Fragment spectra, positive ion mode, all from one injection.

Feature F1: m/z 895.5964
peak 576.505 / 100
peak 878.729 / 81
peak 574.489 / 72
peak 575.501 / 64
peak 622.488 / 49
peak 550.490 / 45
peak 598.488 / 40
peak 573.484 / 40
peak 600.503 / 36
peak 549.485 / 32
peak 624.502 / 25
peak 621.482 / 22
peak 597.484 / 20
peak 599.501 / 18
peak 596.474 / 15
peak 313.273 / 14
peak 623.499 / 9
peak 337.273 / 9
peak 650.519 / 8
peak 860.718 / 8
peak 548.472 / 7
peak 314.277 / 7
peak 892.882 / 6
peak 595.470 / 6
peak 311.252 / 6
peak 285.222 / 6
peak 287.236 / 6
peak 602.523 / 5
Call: Unknown. Retention time: 10.1 min.

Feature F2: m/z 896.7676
peak 599.499 / 100
peak 879.737 / 94
peak 896.763 / 75 (C57H102NO6+ precursor)
peak 601.513 / 45
peak 597.484 / 45
peak 861.728 / 15 (C57H97O5+)
peak 263.237 / 10 (C18H31O+)
peak 337.274 / 8 (C21H37O3+)
peak 625.516 / 7 (C41H69O4+)
peak 893.886 / 7
peak 573.486 / 7 (C37H65O4+)
peak 261.222 / 7 (C18H29O+)
peak 601.105 / 5
Call: Formula only (level 4): ion C57H102NO6+; adduct uncertain. Retention time: 10.1 min.

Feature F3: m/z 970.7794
peak 970.782 / 100 (C63H104NO6+ precursor)
peak 649.516 / 14 (C43H69O4+)
peak 625.516 / 13 (C41H69O4+)
peak 623.502 / 7 (C41H67O4+)
peak 953.754 / 4 (C63H101O6+)
peak 671.504 / 2 (C45H67O4+)
peak 651.533 / 2 (C43H71O4+)
peak 673.515 / 2
peak 339.289 / 2 (C21H39O3+)
peak 647.497 / 1
peak 697.520 / 1 (C47H69O4+)
peak 902.722 / 1 (C58H96NO6+)
peak 337.275 / 1 (C21H37O3+)
peak 269.226 / 1 (C20H29+)
peak 203.179 / 1 (C15H23+)
peak 627.536 / 1 (C41H71O4+)
peak 845.532 / 1
peak 313.253 / 1 (C22H33O+)
peak 311.241 / 1
Call: Lipid: TG 60:11 (C63H100O6, [M+NH4]+). Retention time: 10.1 min.

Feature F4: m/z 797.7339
peak 797.730 / 100 (C48H97N2O6+ precursor)
peak 524.467 / 17 (C32H62NO4+)
peak 523.462 / 17
peak 552.499 / 13 (C34H66NO4+)
peak 551.494 / 12
peak 497.444 / 10
peak 522.460 / 8
peak 496.441 / 7
peak 580.525 / 7
peak 579.526 / 6
peak 525.479 / 6
peak 550.486 / 6
peak 498.451 / 6 (C30H60NO4+)
peak 526.485 / 5 (C32H64NO4+)
peak 578.526 / 3
peak 521.450 / 3 (C28H61N2O6+)
peak 495.438 / 2 (C31H59O4+)
peak 553.514 / 2
peak 553.497 / 2
peak 554.506 / 1
peak 608.571 / 1
peak 607.563 / 1 (C39H75O4+)
peak 549.484 / 1 (C30H65N2O6+)
peak 184.073 / 1
peak 780.704 / 1 (C48H94NO6+)
peak 468.412 / 1
Call: C48H97N2O6+ fits the precursor and fragments; [M+NH4]+ of C48H93NO6. Structure not assigned. Retention time: 10.1 min.

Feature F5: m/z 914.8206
peak 914.815 / 100 (C58H108NO6+ precursor)
peak 615.532 / 19 (C40H71O4+)
peak 896.876 / 16
peak 617.549 / 15 (C40H73O4+)
peak 601.517 / 12 (C39H69O4+)
peak 591.534 / 7 (C38H71O4+)
peak 897.785 / 7
peak 627.533 / 7 (C41H71O4+)
peak 603.529 / 6
peak 577.513 / 4
peak 641.549 / 3 (C42H73O4+)
peak 589.519 / 3 (C38H69O4+)
peak 599.503 / 2 (C39H67O4+)
peak 264.269 / 2 (C18H34N+)
peak 614.621 / 2 (C42H80NO+)
peak 575.503 / 2 (C37H67O4+)
peak 629.549 / 2 (C41H73O4+)
peak 879.778 / 1 (C58H103O5+)
peak 632.628 / 1
peak 634.644 / 1
peak 611.881 / 1
peak 605.542 / 1
peak 339.290 / 1 (C21H39O3+)
peak 613.517 / 1 (C40H69O4+)
peak 619.561 / 1
peak 579.525 / 1
peak 610.873 / 1
peak 265.251 / 1
Call: The ion is C58H108NO6+. Likely class: Glycerolipids. Estimated probability 0.99. Retention time: 10.6 min.

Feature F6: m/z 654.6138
peak 369.352 / 100 (C27H45+)
peak 654.616 / 22 (C44H80NO2+ precursor)
peak 367.336 / 12 (C27H43+)
Call: cholesteryl ester; CE 17:1; C44H76O2; [M+NH4]+. Retention time: 10.9 min.

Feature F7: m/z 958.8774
peak 958.874 / 100 (C61H116NO6+ precursor)
peak 659.594 / 19 (C43H79O4+)
peak 661.611 / 17 (C43H81O4+)
peak 601.517 / 11 (C39H69O4+)
peak 685.609 / 7 (C45H81O4+)
peak 575.500 / 5 (C37H67O4+)
peak 603.530 / 5
peak 941.841 / 4
peak 687.624 / 3
peak 657.580 / 2 (C43H77O4+)
peak 573.487 / 2 (C37H65O4+)
peak 577.516 / 1 (C37H69O4+)
peak 635.591 / 1
peak 631.560 / 1
peak 605.545 / 1
peak 923.837 / 1 (C61H111O5+)
Call: The ion is C61H116NO6+. Likely class: Glycerolipids. Estimated probability 1.00. Retention time: 11.2 min.

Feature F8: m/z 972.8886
peak 972.889 / 100 (C62H118NO6+ precursor)
peak 673.610 / 19 (C44H81O4+)
peak 675.627 / 15 (C44H83O4+)
peak 913.817 / 13 (C59H109O6+)
peak 601.515 / 10 (C39H69O4+)
peak 914.821 / 10 (C58H108NO6+)
peak 603.533 / 5 (C39H71O4+)
peak 699.625 / 5 (C46H83O4+)
peak 575.501 / 4 (C37H67O4+)
peak 671.597 / 3 (C44H79O4+)
peak 701.648 / 2 (C46H85O4+)
peak 955.863 / 1 (C62H115O6+)
peak 587.490 / 1
peak 577.510 / 1
peak 672.599 / 1
peak 701.614 / 1
peak 573.497 / 1
peak 955.843 / 1
Call: The ion is C62H118NO6+. Likely class: Glycerolipids. Estimated probability 1.00. Retention time: 11.3 min.

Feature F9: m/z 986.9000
peak 986.905 / 100 (C63H120NO6+ precursor)
peak 687.626 / 31 (C45H83O4+)
peak 603.532 / 18 (C39H71O4+)
peak 713.641 / 5 (C47H85O4+)
peak 689.639 / 4
peak 685.610 / 4 (C45H81O4+)
peak 969.876 / 3
peak 575.501 / 2 (C37H67O4+)
peak 577.517 / 2 (C37H69O4+)
Call: C63H120NO6+; most likely C63H116O6 as [M+NH4]+. No structure assigned. Likely class: Glycerolipids. Estimated probability 0.97. Retention time: 11.3 min.

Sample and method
Organism or sample type: Homo sapiens
Study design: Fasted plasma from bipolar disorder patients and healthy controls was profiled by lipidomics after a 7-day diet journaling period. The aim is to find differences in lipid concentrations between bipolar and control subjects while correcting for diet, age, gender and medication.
Run details: method: positive mode QTOF; clinical group: healthy control; material: fasted plasma
Dataset: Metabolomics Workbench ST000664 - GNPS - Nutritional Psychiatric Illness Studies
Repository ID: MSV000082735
